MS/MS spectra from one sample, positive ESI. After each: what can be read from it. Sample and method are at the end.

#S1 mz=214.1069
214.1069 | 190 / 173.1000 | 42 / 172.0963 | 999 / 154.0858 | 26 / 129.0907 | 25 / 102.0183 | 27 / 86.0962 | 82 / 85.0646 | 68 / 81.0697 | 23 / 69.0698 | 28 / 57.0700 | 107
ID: Ion formula C10H16NO4+; adduct and structure open. Possibly formed in the source. tR 0.1 min.
Peaks:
57.0700 = C4H9+
85.0646 = C5H9O+
86.0962 = C5H12N+
172.0963 = C8H14NO3+ (loss of C2H2O)
214.1069 = C10H16NO4+ (precursor)

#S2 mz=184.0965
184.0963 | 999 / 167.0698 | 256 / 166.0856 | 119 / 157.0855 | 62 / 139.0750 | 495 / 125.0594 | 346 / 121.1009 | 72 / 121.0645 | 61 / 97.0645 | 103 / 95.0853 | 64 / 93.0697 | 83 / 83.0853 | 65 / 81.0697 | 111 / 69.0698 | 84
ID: Ion formula C9H14NO3+; adduct and structure open. tR 0.1 min.
Peaks:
69.0698 = C5H9+
81.0697 = C6H9+
83.0853 = C6H11+
93.0697 = C7H9+ (loss of C2H5NO3)
95.0853 = C7H11+ (loss of C2H3NO3)
97.0645 = C6H9O+ (loss of C3H5NO2)
121.0645 = C8H9O+ (loss of CH5NO2)
125.0594 = C7H9O2+ (loss of C2H5NO)
139.0750 = C8H11O2+ (loss of CH3NO)
157.0855 = C8H13O3+ (loss of HCN)
166.0856 = C9H12NO2+ (loss of H2O)
167.0698 = C9H11O3+ (loss of NH3)
184.0963 = C9H14NO3+ (precursor)

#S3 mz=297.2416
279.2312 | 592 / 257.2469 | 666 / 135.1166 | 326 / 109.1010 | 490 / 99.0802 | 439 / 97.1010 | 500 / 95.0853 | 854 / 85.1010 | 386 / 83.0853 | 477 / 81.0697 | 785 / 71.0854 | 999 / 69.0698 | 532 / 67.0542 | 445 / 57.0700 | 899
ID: Ion formula C18H33O3+; adduct and structure open. tR 0.1 min.
Peaks:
57.0700 = C4H9+
67.0542 = C5H7+
69.0698 = C5H9+
71.0854 = C5H11+
81.0697 = C6H9+
83.0853 = C6H11+
85.1010 = C6H13+
95.0853 = C7H11+
97.1010 = C7H13+
99.0802 = C6H11O+
109.1010 = C8H13+
135.1166 = C10H15+
279.2312 = C18H31O2+ (loss of H2O)

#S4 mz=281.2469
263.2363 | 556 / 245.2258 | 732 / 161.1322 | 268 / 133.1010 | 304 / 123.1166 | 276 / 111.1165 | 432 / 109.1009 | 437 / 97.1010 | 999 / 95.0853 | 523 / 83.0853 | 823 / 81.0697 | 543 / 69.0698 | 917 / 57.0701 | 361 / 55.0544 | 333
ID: Ion formula C18H33O2+; adduct and structure open. tR 0.2 min.
Peaks:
55.0544 = C4H7+
57.0701 = C4H9+
69.0698 = C5H9+
81.0697 = C6H9+
83.0853 = C6H11+
95.0853 = C7H11+
97.1010 = C7H13+
109.1009 = C8H13+
111.1165 = C8H15+
123.1166 = C9H15+
133.1010 = C10H13+
245.2258 = C18H29+ (loss of 2 H2O)
263.2363 = C18H31O+ (loss of H2O)

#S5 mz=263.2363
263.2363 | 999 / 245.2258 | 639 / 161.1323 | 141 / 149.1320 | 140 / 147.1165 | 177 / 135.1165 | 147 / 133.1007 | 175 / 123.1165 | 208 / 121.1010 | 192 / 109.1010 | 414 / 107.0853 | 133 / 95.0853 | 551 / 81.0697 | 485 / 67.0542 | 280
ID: Ion formula C18H31O+; adduct and structure open. Likely class: Fatty Acyls. tR 0.2 min.
Peaks:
67.0542 = C5H7+
81.0697 = C6H9+
95.0853 = C7H11+
107.0853 = C8H11+
109.1010 = C8H13+
123.1165 = C9H15+
133.1007 = C10H13+
135.1165 = C10H15+
147.1165 = C11H15+
149.1320 = C11H17+
161.1323 = C12H17+
245.2258 = C18H29+ (loss of H2O)
263.2363 = C18H31O+ (precursor)

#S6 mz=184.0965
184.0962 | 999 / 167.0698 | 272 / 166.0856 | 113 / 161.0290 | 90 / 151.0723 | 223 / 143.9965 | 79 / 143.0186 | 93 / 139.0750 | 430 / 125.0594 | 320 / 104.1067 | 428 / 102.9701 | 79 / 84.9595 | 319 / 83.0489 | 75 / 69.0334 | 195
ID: Ion formula C9H14NO3+; adduct and structure open. tR 0.2 min.
Peaks:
69.0334 = C4H5O+
83.0489 = C5H7O+
125.0594 = C7H9O2+ (loss of C2H5NO)
139.0750 = C8H11O2+ (loss of CH3NO)
166.0856 = C9H12NO2+ (loss of H2O)
167.0698 = C9H11O3+ (loss of NH3)
184.0962 = C9H14NO3+ (precursor)

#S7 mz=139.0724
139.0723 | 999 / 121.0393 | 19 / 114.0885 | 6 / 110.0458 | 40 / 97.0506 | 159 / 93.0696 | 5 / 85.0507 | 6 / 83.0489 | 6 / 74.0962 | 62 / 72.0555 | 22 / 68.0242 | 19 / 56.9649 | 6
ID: Ion formula C4H7N6+; adduct and structure open. Possibly formed in the source. tR 0.3 min.

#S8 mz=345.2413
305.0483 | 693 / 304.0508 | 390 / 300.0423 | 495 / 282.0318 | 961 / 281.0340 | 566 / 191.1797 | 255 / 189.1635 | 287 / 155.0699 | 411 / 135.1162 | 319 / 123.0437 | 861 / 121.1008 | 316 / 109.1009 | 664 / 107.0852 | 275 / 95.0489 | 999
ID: Ion formula C22H33O3+; adduct and structure open. tR 0.4 min.
Peaks:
95.0489 = C6H7O+
107.0852 = C8H11+
109.1009 = C8H13+
123.0437 = C7H7O2+
135.1162 = C10H15+
155.0699 = C8H11O3+
189.1635 = C14H21+
191.1797 = C14H23+

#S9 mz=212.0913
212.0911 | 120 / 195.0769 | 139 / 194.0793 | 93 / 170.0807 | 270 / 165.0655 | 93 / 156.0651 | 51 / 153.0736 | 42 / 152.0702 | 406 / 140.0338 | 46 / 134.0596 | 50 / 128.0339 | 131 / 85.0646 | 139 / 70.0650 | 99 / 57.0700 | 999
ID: Ion formula C10H14NO4+; adduct and structure open. tR 0.4 min.
Peaks:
57.0700 = C4H9+
70.0650 = C4H8N+
85.0646 = C5H9O+
128.0339 = C5H6NO3+ (loss of C5H8O)
134.0596 = C8H8NO+ (loss of C2H6O3)
140.0338 = C6H6NO3+ (loss of C4H8O)
152.0702 = C8H10NO2+ (loss of C2H4O2)
156.0651 = C7H10NO3+ (loss of C3H4O)
170.0807 = C8H12NO3+ (loss of C2H2O)
212.0911 = C10H14NO4+ (precursor)

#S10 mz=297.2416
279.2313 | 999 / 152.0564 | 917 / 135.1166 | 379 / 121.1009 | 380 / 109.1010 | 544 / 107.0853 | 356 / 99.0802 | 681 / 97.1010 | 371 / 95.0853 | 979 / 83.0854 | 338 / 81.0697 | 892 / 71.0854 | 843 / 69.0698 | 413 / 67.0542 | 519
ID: Ion formula C18H33O3+; adduct and structure open. tR 0.5 min.
Peaks:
67.0542 = C5H7+
69.0698 = C5H9+
71.0854 = C5H11+
81.0697 = C6H9+
83.0854 = C6H11+
95.0853 = C7H11+
97.1010 = C7H13+
99.0802 = C6H11O+
107.0853 = C8H11+
109.1010 = C8H13+
135.1166 = C10H15+
279.2313 = C18H31O2+ (loss of H2O)

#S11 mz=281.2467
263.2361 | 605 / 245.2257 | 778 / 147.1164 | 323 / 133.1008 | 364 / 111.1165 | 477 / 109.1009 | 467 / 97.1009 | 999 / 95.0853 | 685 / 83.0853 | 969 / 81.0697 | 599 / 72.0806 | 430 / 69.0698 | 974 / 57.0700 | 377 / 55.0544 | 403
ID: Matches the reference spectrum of FA 18:2: C18H32O2, ion [M+H]+. Double-bond position and branching are not determined. tR 0.6 min.
Peaks:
57.0700 = C4H9+
69.0698 = C5H9+
81.0697 = C6H9+
83.0853 = C6H11+
95.0853 = C7H11+
97.1009 = C7H13+
109.1009 = C8H13+
111.1165 = C8H15+
133.1008 = C10H13+
147.1164 = C11H15+
245.2257 = C18H29+ (loss of 2 H2O)
263.2361 = C18H31O+ (loss of H2O)

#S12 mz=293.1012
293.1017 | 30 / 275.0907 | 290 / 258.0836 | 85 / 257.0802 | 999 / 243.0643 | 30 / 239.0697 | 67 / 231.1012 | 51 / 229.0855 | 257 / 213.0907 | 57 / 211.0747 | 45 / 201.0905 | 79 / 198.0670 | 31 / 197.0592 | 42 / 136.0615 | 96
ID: [M+H]+, C15H16O6, C1C(O)C(O)C=C2c3cc(OC)cc(O)c3C(=O)OC12C, Altenuene [level 2]. tR 0.6 min.
Peaks:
197.0592 = C13H9O2+ (loss of C2H8O4)
201.0905 = C13H13O2+ (loss of C2H4O4)
211.0747 = C14H11O2+ (loss of CH6O4)
213.0907 = C14H13O2+ (loss of CH4O4)
229.0855 = C14H13O3+ (loss of CH2O2 + H2O)
231.1012 = C14H15O3+ (loss of CH2O3)
239.0697 = C15H11O3+ (loss of 3 H2O)
257.0802 = C15H13O4+ (loss of 2 H2O)
275.0907 = C15H15O5+ (loss of H2O)
293.1017 = C15H17O6+ (precursor)

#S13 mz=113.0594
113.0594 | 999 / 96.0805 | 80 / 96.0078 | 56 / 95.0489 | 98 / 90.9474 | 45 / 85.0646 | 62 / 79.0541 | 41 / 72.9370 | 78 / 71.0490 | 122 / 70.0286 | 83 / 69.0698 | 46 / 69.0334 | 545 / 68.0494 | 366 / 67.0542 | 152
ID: Ion formula C6H9O2+; adduct and structure open. tR 0.6 min.
Peaks:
67.0542 = C5H7+ (loss of CH2O2)
69.0334 = C4H5O+ (loss of C2H4O)
69.0698 = C5H9+ (loss of CO2)
71.0490 = C4H7O+ (loss of C2H2O)
85.0646 = C5H9O+ (loss of CO)
95.0489 = C6H7O+ (loss of H2O)
113.0594 = C6H9O2+ (precursor)
Chance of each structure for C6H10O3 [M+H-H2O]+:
(Hydroxyethyl)methacrylate, C=C(C)C(=O)OCCO, p=0.14
other, p=0.86

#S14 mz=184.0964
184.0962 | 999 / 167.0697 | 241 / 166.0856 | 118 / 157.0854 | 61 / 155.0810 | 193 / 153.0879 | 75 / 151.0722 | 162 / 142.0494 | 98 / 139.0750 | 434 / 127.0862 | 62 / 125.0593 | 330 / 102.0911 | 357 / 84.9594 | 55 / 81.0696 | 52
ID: Ion formula C9H14NO3+; adduct and structure open. tR 0.6 min.
Peaks:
81.0696 = C6H9+
102.0911 = C5H12NO+ (loss of C4H2O2)
125.0593 = C7H9O2+ (loss of C2H5NO)
139.0750 = C8H11O2+ (loss of CH3NO)
142.0494 = C6H8NO3+ (loss of C3H6)
166.0856 = C9H12NO2+ (loss of H2O)
167.0697 = C9H11O3+ (loss of NH3)
184.0962 = C9H14NO3+ (precursor)

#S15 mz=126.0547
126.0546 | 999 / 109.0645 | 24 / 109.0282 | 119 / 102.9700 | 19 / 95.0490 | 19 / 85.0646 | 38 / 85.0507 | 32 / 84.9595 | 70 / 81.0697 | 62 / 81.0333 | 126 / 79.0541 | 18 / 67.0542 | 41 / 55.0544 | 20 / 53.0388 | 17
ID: Ion formula C6H8NO2+; adduct and structure open. tR 0.6 min.
Peaks:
53.0388 = C4H5+ (loss of C2H3NO2)
55.0544 = C4H7+ (loss of C2HNO2)
67.0542 = C5H7+ (loss of CHNO2)
81.0333 = C5H5O+ (loss of CH3NO)
109.0282 = C6H5O2+ (loss of NH3)
126.0546 = C6H8NO2+ (precursor)

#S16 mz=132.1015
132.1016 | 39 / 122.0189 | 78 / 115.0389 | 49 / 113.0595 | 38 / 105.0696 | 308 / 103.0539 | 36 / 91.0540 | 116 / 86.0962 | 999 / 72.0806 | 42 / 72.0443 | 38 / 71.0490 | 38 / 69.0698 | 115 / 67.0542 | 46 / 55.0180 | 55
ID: Ion C6H14NO2+, likely [M+H]+ of C6H13NO2; structure open. tR 0.7 min.
Peaks:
55.0180 = C3H3O+ (loss of C3H11NO)
67.0542 = C5H7+ (loss of CH7NO2)
69.0698 = C5H9+ (loss of CH5NO2)
72.0806 = C4H10N+ (loss of C2H4O2)
86.0962 = C5H12N+ (loss of CH2O2)
132.1016 = C6H14NO2+ (precursor)
Chance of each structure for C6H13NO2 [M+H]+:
Leucine, CC(C)CC(N)C(=O)O, p=0.15
Isoleucine, CCC(C)C(N)C(=O)O, p=0.04
Norleucine, CCCCC(N)C(=O)O, p=0.04
other, p=0.77

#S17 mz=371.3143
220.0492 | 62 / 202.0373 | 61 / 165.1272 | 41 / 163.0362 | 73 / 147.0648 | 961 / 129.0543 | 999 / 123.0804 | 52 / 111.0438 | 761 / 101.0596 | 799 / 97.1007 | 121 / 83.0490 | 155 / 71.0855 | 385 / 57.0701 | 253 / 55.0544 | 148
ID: Putatively Di(2-ethylhexyl) adipate (C22H42O4, [M+H]+): CCCCC(CC)COC(=O)CCCCC(=O)OCC(CC)CCCC. tR 0.7 min.
Peaks:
55.0544 = C4H7+
57.0701 = C4H9+ (*CCCC)
71.0855 = C5H11+
83.0490 = C5H7O+
101.0596 = C5H9O2+
111.0438 = C6H7O2+
129.0543 = C6H9O3+
147.0648 = C6H11O4+

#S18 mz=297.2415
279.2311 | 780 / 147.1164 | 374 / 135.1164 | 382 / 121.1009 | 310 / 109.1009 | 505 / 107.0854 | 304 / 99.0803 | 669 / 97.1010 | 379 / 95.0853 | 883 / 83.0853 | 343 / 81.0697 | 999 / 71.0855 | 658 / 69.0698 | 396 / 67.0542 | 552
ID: Ion formula C18H33O3+; adduct and structure open. tR 0.7 min.
Peaks:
67.0542 = C5H7+
69.0698 = C5H9+
71.0855 = C5H11+
81.0697 = C6H9+
83.0853 = C6H11+
95.0853 = C7H11+
97.1010 = C7H13+
99.0803 = C6H11O+
107.0854 = C8H11+
109.1009 = C8H13+
135.1164 = C10H15+
147.1164 = C11H15+
279.2311 = C18H31O2+ (loss of H2O)

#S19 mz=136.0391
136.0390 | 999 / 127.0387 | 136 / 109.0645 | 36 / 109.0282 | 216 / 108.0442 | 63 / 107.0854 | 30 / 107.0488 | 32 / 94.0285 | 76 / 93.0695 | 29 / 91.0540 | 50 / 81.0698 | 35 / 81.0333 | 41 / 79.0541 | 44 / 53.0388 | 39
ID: Ion formula C7H6NO2+; adduct and structure open. tR 0.7 min.
Peaks:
53.0388 = C4H5+ (loss of C3HNO2)
81.0333 = C5H5O+ (loss of C2HNO)
94.0285 = C5H4NO+ (loss of C2H2O)
108.0442 = C6H6NO+ (loss of CO)
109.0282 = C6H5O2+ (loss of HCN)
136.0390 = C7H6NO2+ (precursor)

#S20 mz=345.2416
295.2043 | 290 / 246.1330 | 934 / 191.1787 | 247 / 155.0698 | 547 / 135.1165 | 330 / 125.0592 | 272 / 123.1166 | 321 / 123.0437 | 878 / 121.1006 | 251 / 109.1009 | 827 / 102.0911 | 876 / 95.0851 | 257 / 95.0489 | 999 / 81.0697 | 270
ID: Ion formula C22H33O3+; adduct and structure open. tR 0.7 min.
Peaks:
81.0697 = C6H9+
95.0489 = C6H7O+
95.0851 = C7H11+
109.1009 = C8H13+
123.0437 = C7H7O2+
123.1166 = C9H15+
125.0592 = C7H9O2+
135.1165 = C10H15+
155.0698 = C8H11O3+
191.1787 = C14H23+
295.2043 = C21H27O+ (loss of CH6O2)

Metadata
Organism: Alternaria
Instrument: Q Exactive
Preparation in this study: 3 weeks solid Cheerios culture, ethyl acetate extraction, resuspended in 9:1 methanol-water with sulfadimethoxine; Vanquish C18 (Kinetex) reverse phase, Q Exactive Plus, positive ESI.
Time: 3 weeks
Method: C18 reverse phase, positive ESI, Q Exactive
Material: fungal culture extract
Extract: ethyl acetate
Title: Chemical and Genetic Fungal Diversity
Accession: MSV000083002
